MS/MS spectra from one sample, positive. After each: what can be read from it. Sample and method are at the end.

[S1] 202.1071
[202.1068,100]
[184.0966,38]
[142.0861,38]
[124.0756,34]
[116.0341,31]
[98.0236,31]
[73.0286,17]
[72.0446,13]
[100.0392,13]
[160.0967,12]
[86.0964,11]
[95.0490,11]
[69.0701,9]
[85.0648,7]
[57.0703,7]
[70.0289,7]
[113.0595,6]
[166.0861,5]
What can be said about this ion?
The ion is C9H16NO4+. Likely class: Organooxygen compounds. Observed at 0.5 min.
Assigned peaks: 57.0703 C4H9+ | 69.0701 C5H9+ | 70.0289 C3H4NO+ | 72.0446 C3H6NO+ | 73.0286 C3H5O2+ | 85.0648 C5H9O+ | 86.0964 C5H12N+ | 95.0490 C6H7O+ | 98.0236 C4H4NO2+ | 100.0392 C4H6NO2+ | 113.0595 C6H9O2+ loss of C3H7NO2 | 116.0341 C4H6NO3+ loss of C5H10O | 124.0756 C7H10NO+ loss of C2H6O3 | 142.0861 C7H12NO2+ loss of C2H4O2 | 160.0967 C7H14NO3+ loss of C2H2O | 166.0861 C9H12NO2+ loss of 2 H2O | 184.0966 C9H14NO3+ loss of H2O | 202.1068 C9H16NO4+ precursor

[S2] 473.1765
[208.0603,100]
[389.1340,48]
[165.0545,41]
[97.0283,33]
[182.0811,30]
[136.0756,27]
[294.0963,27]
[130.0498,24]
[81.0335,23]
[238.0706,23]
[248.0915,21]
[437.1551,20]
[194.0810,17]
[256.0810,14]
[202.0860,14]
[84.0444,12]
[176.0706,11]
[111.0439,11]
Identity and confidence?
Likely formula C20H28N2O11 ([M+H]+, ion C20H29N2O11+). Likely class: Carboxylic acids and derivatives. Observed at 0.5 min.
Assigned peaks: 81.0335 C5H5O+ | 84.0444 C4H6NO+ | 97.0283 C5H5O2+ | 111.0439 C6H7O2+ | 130.0498 C5H8NO3+ | 136.0756 C8H10NO+ | 165.0545 C9H9O3+ | 176.0706 C10H10NO2+ | 182.0811 C9H12NO3+ | 194.0810 C10H12NO3+ | 202.0860 C12H12NO2+ | 208.0603 C10H10NO4+ | 238.0706 C11H12NO5+ | 248.0915 C13H14NO4+ | 256.0810 C11H14NO6+ | 294.0963 C14H16NO6+ | 389.1340 C19H21N2O7+ loss of CH8O4 | 437.1551 C20H25N2O9+ loss of 2 H2O
Ranked candidates for C20H28N2O11 [M+H]+: 0.12 O=C(CCC(NCC(=O)C(O)C(O)C(O)CO)C(=O)O)NC(Cc1ccc(O)cc1)C(=O)O (in silico) | 0.88 not listed

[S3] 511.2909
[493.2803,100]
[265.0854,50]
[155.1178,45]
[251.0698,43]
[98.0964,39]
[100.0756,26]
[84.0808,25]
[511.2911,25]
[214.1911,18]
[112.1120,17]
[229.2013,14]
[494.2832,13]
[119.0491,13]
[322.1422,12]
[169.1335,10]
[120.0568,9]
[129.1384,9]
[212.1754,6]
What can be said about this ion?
Likely formula C28H38N4O5 ([M+H]+, ion C28H39N4O5+). Observed at 0.5 min.
Assigned peaks: 84.0808 C5H10N+ | 98.0964 C6H12N+ | 100.0756 C5H10NO+ | 112.1120 C7H14N+ | 119.0491 C8H7O+ | 129.1384 C7H17N2+ | 155.1178 C8H15N2O+ | 169.1335 C9H17N2O+ | 212.1754 C11H22N3O+ | 214.1911 C11H24N3O+ | 229.2013 C11H25N4O+ | 251.0698 C16H11O3+ | 265.0854 C17H13O3+ | 493.2803 C28H37N4O4+ loss of H2O | 511.2911 C28H39N4O5+ precursor

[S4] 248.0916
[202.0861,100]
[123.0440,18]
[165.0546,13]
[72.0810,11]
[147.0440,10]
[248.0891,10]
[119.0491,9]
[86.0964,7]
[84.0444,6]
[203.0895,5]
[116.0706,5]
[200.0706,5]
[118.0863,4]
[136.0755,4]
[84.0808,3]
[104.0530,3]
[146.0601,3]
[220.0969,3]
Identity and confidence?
The ion is C13H14NO4+. Observed at 0.5 min.
Assigned peaks: 84.0444 C4H6NO+ | 116.0706 C5H10NO2+ | 119.0491 C8H7O+ | 123.0440 C7H7O2+ | 147.0440 C9H7O2+ | 165.0546 C9H9O3+ loss of C4H5NO | 200.0706 C12H10NO2+ loss of CH4O2 | 202.0861 C12H12NO2+ loss of CH2O2 | 248.0891 C13H14NO4+ precursor

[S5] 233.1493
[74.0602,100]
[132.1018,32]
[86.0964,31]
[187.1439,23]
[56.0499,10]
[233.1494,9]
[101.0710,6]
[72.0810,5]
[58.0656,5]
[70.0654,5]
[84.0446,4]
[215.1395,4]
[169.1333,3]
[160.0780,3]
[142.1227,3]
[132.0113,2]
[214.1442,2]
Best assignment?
The ion is C10H21N2O4+. Likely class: Carboxylic acids and derivatives. Observed at 0.6 min.
Assigned peaks: 56.0499 C3H6N+ | 58.0656 C3H8N+ | 70.0654 C4H8N+ | 72.0810 C4H10N+ | 74.0602 C3H8NO+ | 84.0446 C4H6NO+ | 86.0964 C5H12N+ | 101.0710 C4H9N2O+ | 132.1018 C6H14NO2+ | 187.1439 C9H19N2O2+ loss of CH2O2 | 233.1494 C10H21N2O4+ precursor

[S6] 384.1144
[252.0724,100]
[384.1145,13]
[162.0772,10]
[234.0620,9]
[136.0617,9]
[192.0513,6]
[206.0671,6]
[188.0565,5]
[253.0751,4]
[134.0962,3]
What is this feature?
S-N6-succinyladenosine, C14H17N5O8, [M+H]+, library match (level 2). SMILES O=C(O)CC(Nc1ncnc2c1ncn2C1OC(CO)C(O)C1O)C(=O)O. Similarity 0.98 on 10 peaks. Observed at 0.6 min.
Assigned peaks: 136.0617 C5H6N5+ protonated adenine | 162.0772 C7H8N5+ | 188.0565 C8H6N5O+ | 192.0513 C7H6N5O2+ | 206.0671 C8H8N5O2+ | 234.0620 C9H8N5O3+ | 252.0724 C9H10N5O4+ (*n1cnc2c(NC(CC(=O)O)C(=O)O)ncnc21) | 384.1145 C14H18N5O8+ precursor

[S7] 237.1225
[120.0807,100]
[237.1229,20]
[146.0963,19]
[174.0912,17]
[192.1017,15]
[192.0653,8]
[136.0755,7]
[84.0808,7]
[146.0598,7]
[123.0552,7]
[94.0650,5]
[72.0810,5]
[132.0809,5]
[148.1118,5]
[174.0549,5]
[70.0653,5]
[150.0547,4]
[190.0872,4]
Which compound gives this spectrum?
The ion is C12H17N2O3+. Observed at 0.6 min.
Assigned peaks: 70.0653 C4H8N+ | 72.0810 C4H10N+ | 84.0808 C5H10N+ | 94.0650 C6H8N+ | 120.0807 C8H10N+ | 123.0552 C6H7N2O+ | 132.0809 C9H10N+ | 136.0755 C8H10NO+ | 146.0598 C9H8NO+ loss of C3H9NO2 | 146.0963 C10H12N+ loss of C2H5NO3 | 148.1118 C10H14N+ loss of C2H3NO3 | 150.0547 C8H8NO2+ loss of C4H9NO | 174.0549 C10H8NO2+ loss of C2H9NO | 174.0912 C11H12NO+ loss of CH5NO2 | 192.0653 C10H10NO3+ loss of C2H7N | 192.1017 C11H14NO2+ loss of CH3NO | 237.1229 C12H17N2O3+ precursor

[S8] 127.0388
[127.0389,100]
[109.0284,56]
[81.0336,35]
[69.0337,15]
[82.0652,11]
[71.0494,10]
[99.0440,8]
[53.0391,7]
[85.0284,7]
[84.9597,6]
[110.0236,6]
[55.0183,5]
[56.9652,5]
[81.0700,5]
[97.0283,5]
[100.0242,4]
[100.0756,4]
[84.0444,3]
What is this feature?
The ion is C6H7O3+. Observed at 0.6 min.
Assigned peaks: 53.0391 C4H5+ loss of C2H2O3 | 55.0183 C3H3O+ loss of C3H4O2 | 69.0337 C4H5O+ loss of C2H2O2 | 71.0494 C4H7O+ loss of C2O2 | 81.0336 C5H5O+ loss of CH2O2 | 85.0284 C4H5O2+ loss of C2H2O | 97.0283 C5H5O2+ loss of CH2O | 99.0440 C5H7O2+ loss of CO | 109.0284 C6H5O2+ loss of H2O | 127.0389 C6H7O3+ precursor

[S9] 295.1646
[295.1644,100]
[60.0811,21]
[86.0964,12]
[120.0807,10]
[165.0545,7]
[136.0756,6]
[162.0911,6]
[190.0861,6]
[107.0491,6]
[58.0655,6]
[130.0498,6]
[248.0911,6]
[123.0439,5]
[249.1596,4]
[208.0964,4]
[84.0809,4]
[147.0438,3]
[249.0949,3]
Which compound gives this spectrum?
The ion is C15H23N2O4+. Likely class: Carboxylic acids and derivatives. Observed at 0.6 min.
Assigned peaks: 58.0655 C3H8N+ | 60.0811 C3H10N+ | 84.0809 C5H10N+ | 86.0964 C5H12N+ | 107.0491 C7H7O+ | 120.0807 C8H10N+ | 123.0439 C7H7O2+ | 130.0498 C5H8NO3+ | 136.0756 C8H10NO+ | 147.0438 C9H7O2+ | 162.0911 C10H12NO+ | 165.0545 C9H9O3+ | 190.0861 C11H12NO2+ | 208.0964 C11H14NO3+ loss of C4H9NO | 249.1596 C14H21N2O2+ loss of CH2O2 | 295.1644 C15H23N2O4+ precursor
Ranked candidates for C15H23N2O4 [M]+: 0.23 CC(C(=O)NC(Cc1ccc(O)cc1)C(=O)O)[N+](C)(C)C (in silico) | 0.77 not listed

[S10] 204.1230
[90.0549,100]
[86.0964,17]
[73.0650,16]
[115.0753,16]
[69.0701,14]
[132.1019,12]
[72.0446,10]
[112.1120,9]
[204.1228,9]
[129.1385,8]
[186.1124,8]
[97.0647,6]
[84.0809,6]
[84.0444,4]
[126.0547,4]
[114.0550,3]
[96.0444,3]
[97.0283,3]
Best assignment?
The ion is C9H18NO4+. Observed at 0.7 min.
Assigned peaks: 69.0701 C5H9+ | 72.0446 C3H6NO+ | 73.0650 C4H9O+ | 84.0444 C4H6NO+ | 84.0809 C5H10N+ | 86.0964 C5H12N+ | 90.0549 C3H8NO2+ | 97.0647 C6H9O+ | 112.1120 C7H14N+ loss of C2H4O4 | 115.0753 C6H11O2+ loss of C3H7NO2 | 132.1019 C6H14NO2+ loss of C3H4O2 | 186.1124 C9H16NO3+ loss of H2O | 204.1228 C9H18NO4+ precursor

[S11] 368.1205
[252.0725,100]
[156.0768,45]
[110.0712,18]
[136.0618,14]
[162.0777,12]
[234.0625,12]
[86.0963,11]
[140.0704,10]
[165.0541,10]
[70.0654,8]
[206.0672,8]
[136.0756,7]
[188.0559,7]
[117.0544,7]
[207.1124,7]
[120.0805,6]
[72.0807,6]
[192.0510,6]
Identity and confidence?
Likely formula C14H17N5O7 ([M+H]+, ion C14H18N5O7+). Likely class: Purine nucleosides. Observed at 0.7 min.
Assigned peaks: 70.0654 C4H8N+ | 72.0807 C4H10N+ | 86.0963 C5H12N+ | 110.0712 C5H8N3+ | 117.0544 C5H9O3+ | 120.0805 C8H10N+ | 136.0618 C5H6N5+ | 136.0756 C8H10NO+ | 140.0704 C7H10NO2+ | 156.0768 C6H10N3O2+ | 162.0777 C7H8N5+ | 165.0541 C9H9O3+ | 188.0559 C8H6N5O+ | 206.0672 C8H8N5O2+ | 207.1124 C11H15N2O2+ | 234.0625 C9H8N5O3+ | 252.0725 C9H10N5O4+
Ranked candidates for C14H17N5O7 [M+H]+: 0.22 O=C(O)CC(Nc1ncnc2c1ncn2C1CC(O)C(CO)O1)C(=O)O (in silico) | 0.78 not listed

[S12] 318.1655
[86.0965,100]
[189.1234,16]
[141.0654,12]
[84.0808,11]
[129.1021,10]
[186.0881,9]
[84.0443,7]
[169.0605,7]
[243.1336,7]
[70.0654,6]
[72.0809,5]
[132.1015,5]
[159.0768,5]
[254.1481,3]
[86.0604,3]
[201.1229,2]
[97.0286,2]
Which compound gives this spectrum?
Likely formula C13H23N3O6 ([M+H]+, ion C13H24N3O6+). Observed at 0.7 min.
Assigned peaks: 70.0654 C4H8N+ | 72.0809 C4H10N+ | 84.0443 C4H6NO+ | 84.0808 C5H10N+ | 86.0965 C5H12N+ | 129.1021 C6H13N2O+ | 132.1015 C6H14NO2+ | 141.0654 C6H9N2O2+ | 159.0768 C6H11N2O3+ | 169.0605 C7H9N2O3+ | 189.1234 C8H17N2O3+ | 243.1336 C11H19N2O4+ loss of C2H5NO2
Ranked candidates for C13H23N3O6 [M+H]+: 0.16 gamma-Glu-Leu-Gly, CC(C)CC(NC(=O)CCC(N)C(=O)O)C(=O)NCC(=O)O | 0.84 not listed

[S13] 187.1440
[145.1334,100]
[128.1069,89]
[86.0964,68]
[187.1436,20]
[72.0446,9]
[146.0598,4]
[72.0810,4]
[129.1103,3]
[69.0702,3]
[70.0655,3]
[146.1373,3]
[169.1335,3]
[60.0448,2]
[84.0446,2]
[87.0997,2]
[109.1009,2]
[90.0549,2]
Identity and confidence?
Putatively N-(5-acetamidopentyl)acetamide (C9H18N2O2, [M+H]+): CC(=O)NCCCCCNC(C)=O. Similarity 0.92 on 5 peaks. Observed at 0.7 min.
Assigned peaks: 60.0448 C2H6NO+ | 69.0702 C5H9+ | 72.0446 C3H6NO+ | 86.0964 C5H12N+ | 128.1069 C7H14NO+ (*CCCCCNC(C)=O) | 145.1334 C7H17N2O+ loss of C2H2O | 169.1335 C9H17N2O+ loss of H2O | 187.1436 C9H19N2O2+ precursor

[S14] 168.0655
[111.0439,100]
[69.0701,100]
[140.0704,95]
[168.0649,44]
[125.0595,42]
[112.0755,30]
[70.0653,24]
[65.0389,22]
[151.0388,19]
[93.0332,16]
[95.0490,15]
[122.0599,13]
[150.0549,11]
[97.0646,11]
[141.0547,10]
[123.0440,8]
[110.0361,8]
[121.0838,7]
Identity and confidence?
The ion is C8H10NO3+. Observed at 0.7 min.
Assigned peaks: 65.0389 C5H5+ | 69.0701 C5H9+ loss of C3HNO3 | 70.0653 C4H8N+ loss of C4H2O3 | 93.0332 C6H5O+ loss of C2H5NO2 | 95.0490 C6H7O+ loss of C2H3NO2 | 97.0646 C6H9O+ loss of C2HNO2 | 111.0439 C6H7O2+ loss of C2H3NO | 112.0755 C6H10NO+ loss of C2O2 | 122.0599 C7H8NO+ loss of CH2O2 | 123.0440 C7H7O2+ loss of CH3NO | 125.0595 C7H9O2+ loss of HNCO | 140.0704 C7H10NO2+ loss of CO | 141.0547 C7H9O3+ loss of HCN | 150.0549 C8H8NO2+ loss of H2O | 151.0388 C8H7O3+ loss of NH3 | 168.0649 C8H10NO3+ precursor

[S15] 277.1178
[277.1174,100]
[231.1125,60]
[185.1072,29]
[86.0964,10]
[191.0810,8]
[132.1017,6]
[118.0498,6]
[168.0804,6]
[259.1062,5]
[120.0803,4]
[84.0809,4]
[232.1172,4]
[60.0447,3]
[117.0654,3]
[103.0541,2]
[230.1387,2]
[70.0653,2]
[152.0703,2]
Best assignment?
Likely formula C14H16N2O4 ([M+H]+, ion C14H17N2O4+). Likely class: Carboxylic acids and derivatives. Observed at 0.7 min.
Assigned peaks: 60.0447 C2H6NO+ | 70.0653 C4H8N+ | 84.0809 C5H10N+ | 86.0964 C5H12N+ | 103.0541 C8H7+ | 117.0654 C4H9N2O2+ | 118.0498 C4H8NO3+ | 120.0803 C8H10N+ | 152.0703 C8H10NO2+ | 168.0804 C12H10N+ | 185.1072 C12H13N2+ loss of C2H4O4 | 191.0810 C10H11N2O2+ loss of C4H6O2 | 231.1125 C13H15N2O2+ loss of CH2O2 | 277.1174 C14H17N2O4+ precursor

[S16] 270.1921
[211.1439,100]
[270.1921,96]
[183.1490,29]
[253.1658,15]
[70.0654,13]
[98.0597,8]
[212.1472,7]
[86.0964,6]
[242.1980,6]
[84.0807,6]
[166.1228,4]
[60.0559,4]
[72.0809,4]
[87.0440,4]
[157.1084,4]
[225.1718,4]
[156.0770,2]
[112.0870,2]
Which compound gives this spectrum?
Likely formula C12H23N5O2 ([M+H]+, ion C12H24N5O2+). Likely class: Carboxylic acids and derivatives. Observed at 0.7 min.
Assigned peaks: 70.0654 C4H8N+ | 72.0809 C4H10N+ | 84.0807 C5H10N+ | 86.0964 C5H12N+ | 87.0440 C4H7O2+ | 98.0597 C5H8NO+ | 166.1228 C10H16NO+ | 183.1490 C10H19N2O+ loss of C2H5N3O | 211.1439 C11H19N2O2+ loss of CH5N3 | 242.1980 C11H24N5O+ loss of CO | 253.1658 C12H21N4O2+ loss of NH3 | 270.1921 C12H24N5O2+ precursor
Ranked candidates for C12H23N5O2 [M+H]+: 0.44 cyclo(L-Leu-Arg), CC(C)CC1NC(=O)C(CCCNC(=N)N)NC1=O | 0.07 CCC(C)C1NC(=O)C(CCCNC(=N)N)NC1=O (in silico) | 0.49 not listed

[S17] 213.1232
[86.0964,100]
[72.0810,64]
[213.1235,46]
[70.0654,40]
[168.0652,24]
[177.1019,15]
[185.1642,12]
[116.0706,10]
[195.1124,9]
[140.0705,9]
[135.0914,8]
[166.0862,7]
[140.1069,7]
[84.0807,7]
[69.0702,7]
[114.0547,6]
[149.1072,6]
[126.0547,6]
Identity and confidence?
The ion is C10H17N2O3+. Observed at 0.7 min.
Assigned peaks: 69.0702 C5H9+ | 70.0654 C4H8N+ | 72.0810 C4H10N+ | 84.0807 C5H10N+ | 86.0964 C5H12N+ | 114.0547 C5H8NO2+ loss of C5H9NO | 116.0706 C5H10NO2+ loss of C5H7NO | 126.0547 C6H8NO2+ loss of C4H9NO | 135.0914 C8H11N2+ loss of C2H6O3 | 140.0705 C7H10NO2+ loss of C3H7NO | 140.1069 C8H14NO+ loss of C2H3NO2 | 149.1072 C9H13N2+ loss of CH2O2 + H2O | 166.0862 C9H12NO2+ loss of CH5NO | 168.0652 C8H10NO3+ loss of C2H7N | 177.1019 C10H13N2O+ loss of 2 H2O | 195.1124 C10H15N2O2+ loss of H2O | 213.1235 C10H17N2O3+ precursor

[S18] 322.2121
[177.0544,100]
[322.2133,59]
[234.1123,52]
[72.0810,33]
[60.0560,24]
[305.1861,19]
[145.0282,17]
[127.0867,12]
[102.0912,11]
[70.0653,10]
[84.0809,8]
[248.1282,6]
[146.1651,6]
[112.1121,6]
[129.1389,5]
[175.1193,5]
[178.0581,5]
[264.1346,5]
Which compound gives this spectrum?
Likely formula C17H27N3O3 ([M+H]+, ion C17H28N3O3+). Observed at 0.7 min.
Assigned peaks: 70.0653 C4H8N+ | 72.0810 C4H10N+ | 84.0809 C5H10N+ | 102.0912 C5H12NO+ | 112.1121 C7H14N+ | 127.0867 C6H11N2O+ | 129.1389 C7H17N2+ | 145.0282 C9H5O2+ | 146.1651 C7H20N3+ | 177.0544 C10H9O3+ | 234.1123 C13H16NO3+ loss of C4H12N2 | 248.1282 C14H18NO3+ loss of C3H10N2 | 264.1346 C13H18N3O3+ loss of C4H10 | 305.1861 C17H25N2O3+ loss of NH3 | 322.2133 C17H28N3O3+ precursor
Ranked candidates for C17H27N3O3 [M+H]+: 0.18 COc1cc(C=CC(=O)NCCCNCCCCN)ccc1O (in silico) | 0.16 COc1cc(C=CC(=O)NCCCCNCCCN)ccc1O | 0.66 not listed

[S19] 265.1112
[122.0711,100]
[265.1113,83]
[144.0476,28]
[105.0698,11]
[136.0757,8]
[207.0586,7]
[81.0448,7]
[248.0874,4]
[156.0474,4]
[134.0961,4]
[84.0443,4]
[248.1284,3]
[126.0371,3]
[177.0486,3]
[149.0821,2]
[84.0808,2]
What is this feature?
Best ion formula, uncertain: C12H17N4OS+. Observed at 0.8 min.
Assigned peaks: 81.0448 C4H5N2+ | 105.0698 C8H9+ | 122.0711 C6H8N3+ | 136.0757 C8H10NO+ | 144.0476 C6H10NOS+ | 207.0586 C10H11N2OS+ loss of C2H6N2 | 265.1113 C12H17N4OS+ precursor

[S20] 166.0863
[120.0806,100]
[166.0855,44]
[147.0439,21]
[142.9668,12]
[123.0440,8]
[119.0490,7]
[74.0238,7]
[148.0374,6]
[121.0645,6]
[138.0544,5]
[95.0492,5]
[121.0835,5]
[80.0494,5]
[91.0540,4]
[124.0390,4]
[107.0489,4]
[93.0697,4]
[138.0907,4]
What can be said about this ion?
The ion is C9H12NO2+. May be an in-source fragment. Observed at 0.8 min.
Assigned peaks: 74.0238 C2H4NO2+ loss of C7H8 | 80.0494 C5H6N+ loss of C4H6O2 | 91.0540 C7H7+ loss of C2H5NO2 | 93.0697 C7H9+ loss of C2H3NO2 | 95.0492 C6H7O+ loss of C3H5NO | 107.0489 C7H7O+ loss of C2H5NO | 119.0490 C8H7O+ loss of CH5NO | 120.0806 C8H10N+ loss of CH2O2 | 121.0645 C8H9O+ loss of CH3NO | 123.0440 C7H7O2+ loss of C2H5N | 124.0390 C6H6NO2+ loss of C3H6 | 138.0544 C7H8NO2+ loss of C2H4 | 138.0907 C8H12NO+ loss of CO | 166.0855 C9H12NO2+ precursor

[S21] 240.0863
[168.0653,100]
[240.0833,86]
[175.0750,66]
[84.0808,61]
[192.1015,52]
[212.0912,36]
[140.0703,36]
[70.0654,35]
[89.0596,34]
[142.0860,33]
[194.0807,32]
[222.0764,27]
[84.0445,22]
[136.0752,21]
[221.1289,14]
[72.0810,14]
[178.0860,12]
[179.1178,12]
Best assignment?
No confident match or formula. Observed at 0.8 min.

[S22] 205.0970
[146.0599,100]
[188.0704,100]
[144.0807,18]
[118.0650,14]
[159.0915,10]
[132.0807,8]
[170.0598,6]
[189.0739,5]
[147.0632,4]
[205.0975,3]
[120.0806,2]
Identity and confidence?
[M+H]+ of Tryptophan (C11H12N2O2); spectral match. c1(CC(N)C(=O)O)c[nH]c2ccccc12 Could also be O=C(O)CNCc1c[nH]c2ccccc12. Observed at 0.8 min.
Assigned peaks: 118.0650 C8H8N+ loss of C3H5NO2 | 132.0807 C9H10N+ loss of C2H3NO2 | 144.0807 C10H10N+ loss of CH3NO2 | 146.0599 C9H8NO+ loss of C2H5NO | 159.0915 C10H11N2+ loss of CH2O2 | 170.0598 C11H8NO+ loss of H2O + NH3 | 188.0704 C11H10NO2+ loss of NH3 | 205.0975 C11H13N2O2+ precursor

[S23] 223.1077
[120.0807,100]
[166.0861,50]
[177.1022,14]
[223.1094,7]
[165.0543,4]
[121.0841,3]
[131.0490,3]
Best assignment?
Level 2: Glycyl-L-phenylalanine | C11H14N2O3 | [M+H]+ | NCC(=O)NC(Cc1ccccc1)C(=O)O. Compound class: Carboxylic acids and derivatives. Observed at 0.8 min.
Assigned peaks: 120.0807 C8H10N+ phenylalanine immonium | 131.0490 C9H7O+ loss of C2H8N2O2 | 165.0543 C9H9O3+ loss of C2H6N2 | 166.0861 C9H12NO2+ (*NC(Cc1ccccc1)C(=O)O) | 177.1022 C10H13N2O+ loss of CH2O2 | 223.1094 C11H15N2O3+ precursor

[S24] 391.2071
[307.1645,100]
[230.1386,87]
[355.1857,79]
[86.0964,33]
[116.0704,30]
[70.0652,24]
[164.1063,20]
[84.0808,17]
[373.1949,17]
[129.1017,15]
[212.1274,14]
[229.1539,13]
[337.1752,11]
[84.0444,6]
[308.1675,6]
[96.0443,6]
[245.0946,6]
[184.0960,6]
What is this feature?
Likely formula C17H30N2O8 ([M+H]+, ion C17H31N2O8+). Likely class: Carboxylic acids and derivatives. Observed at 0.8 min.
Assigned peaks: 70.0652 C4H8N+ | 84.0444 C4H6NO+ | 84.0808 C5H10N+ | 86.0964 C5H12N+ | 96.0443 C5H6NO+ | 116.0704 C5H10NO2+ | 129.1017 C6H13N2O+ | 164.1063 C10H14NO+ | 184.0960 C9H14NO3+ | 212.1274 C11H18NO3+ | 229.1539 C11H21N2O3+ | 230.1386 C11H20NO4+ | 307.1645 C16H23N2O4+ loss of CH8O4 | 337.1752 C17H25N2O5+ loss of 3 H2O | 355.1857 C17H27N2O6+ loss of 2 H2O
Ranked candidates for C17H30N2O8 [M+H]+: 0.15 CC(C)CC(NCC(=O)C(O)C(O)C(O)CO)C(=O)N1CCCC1C(=O)O (in silico) | 0.85 not listed

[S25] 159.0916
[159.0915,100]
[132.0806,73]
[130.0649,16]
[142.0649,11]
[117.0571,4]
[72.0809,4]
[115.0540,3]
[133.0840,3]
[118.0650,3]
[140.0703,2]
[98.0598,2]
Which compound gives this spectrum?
Likely formula C10H10N2 ([M+H]+, ion C10H11N2+). Observed at 0.8 min.
Assigned peaks: 130.0649 C9H8N+ loss of CH3N | 132.0806 C9H10N+ loss of HCN | 142.0649 C10H8N+ loss of NH3 | 159.0915 C10H11N2+ precursor
Ranked candidates for C10H10N2 [M+H]+: 0.15 1,2,3,4-tetrahydropyrrolo[2,3-b]indole, c1ccc2c3c([nH]c2c1)NCC3 | 0.85 not listed

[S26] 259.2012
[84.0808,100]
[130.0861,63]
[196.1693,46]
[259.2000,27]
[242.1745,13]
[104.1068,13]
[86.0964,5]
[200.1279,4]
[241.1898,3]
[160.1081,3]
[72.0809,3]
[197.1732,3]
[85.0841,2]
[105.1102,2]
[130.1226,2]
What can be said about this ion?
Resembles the [M+H]+ spectrum of Lys-C8:0 (CCCCCCCC(=O)NC(CCCCN)C(=O)O, m/z 273.2173); the precursor differs by -CH2. That gives C13H26N2O3 ([M+H]+). Likely change: one CH2 fewer (demethylated form or lower homolog). Treat the relationship as a lead only. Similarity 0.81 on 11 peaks. Observed at 0.8 min.
Assigned peaks: 72.0809 C4H10N+ | 84.0808 C5H10N+ | 86.0964 C5H12N+ | 130.0861 C6H12NO2+ | 130.1226 C7H16NO+ | 196.1693 C12H22NO+ loss of CH5NO2 | 241.1898 C13H25N2O2+ loss of H2O | 242.1745 C13H24NO3+ loss of NH3 | 259.2000 C13H27N2O3+ precursor

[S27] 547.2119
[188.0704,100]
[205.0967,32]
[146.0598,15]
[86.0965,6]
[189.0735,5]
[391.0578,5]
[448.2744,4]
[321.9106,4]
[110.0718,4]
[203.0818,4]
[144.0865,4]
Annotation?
No confident match or formula. Observed at 0.9 min.

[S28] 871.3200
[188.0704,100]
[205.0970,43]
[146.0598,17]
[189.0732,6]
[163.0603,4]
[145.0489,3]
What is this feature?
Unassigned. Observed at 0.9 min.

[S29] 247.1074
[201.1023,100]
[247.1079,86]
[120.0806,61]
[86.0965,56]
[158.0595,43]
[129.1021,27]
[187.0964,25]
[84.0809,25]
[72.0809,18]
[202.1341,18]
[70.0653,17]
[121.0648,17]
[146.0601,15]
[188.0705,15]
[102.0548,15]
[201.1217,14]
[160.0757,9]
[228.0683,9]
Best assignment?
Likely formula C13H14N2O3 ([M+H]+, ion C13H15N2O3+). Observed at 0.9 min.
Assigned peaks: 70.0653 C4H8N+ | 72.0809 C4H10N+ | 84.0809 C5H10N+ | 102.0548 C4H8NO2+ | 120.0806 C8H10N+ | 121.0648 C8H9O+ | 146.0601 C9H8NO+ | 158.0595 C10H8NO+ loss of C3H7NO2 | 160.0757 C10H10NO+ loss of C3H5NO2 | 188.0705 C11H10NO2+ loss of C2H5NO | 201.1023 C12H13N2O+ loss of CH2O2 | 247.1079 C13H15N2O3+ precursor

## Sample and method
Source given for the study: C57BL/6N
Mass spectrometer: Q Exactive
Study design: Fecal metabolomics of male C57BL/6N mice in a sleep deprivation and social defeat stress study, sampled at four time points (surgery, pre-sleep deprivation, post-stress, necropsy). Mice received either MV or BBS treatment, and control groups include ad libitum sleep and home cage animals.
Sample: latitude and longitude as deposited: 42.06 N, 87.67 W; extract: methanol-water (1:1); method: C18 reverse phase, positive mode, Q Exactive; material: control food; time: post stress
Study: ONR Primary - Stool
Keywords: sleep, GNPS, ONR, Stool, Metabolomics
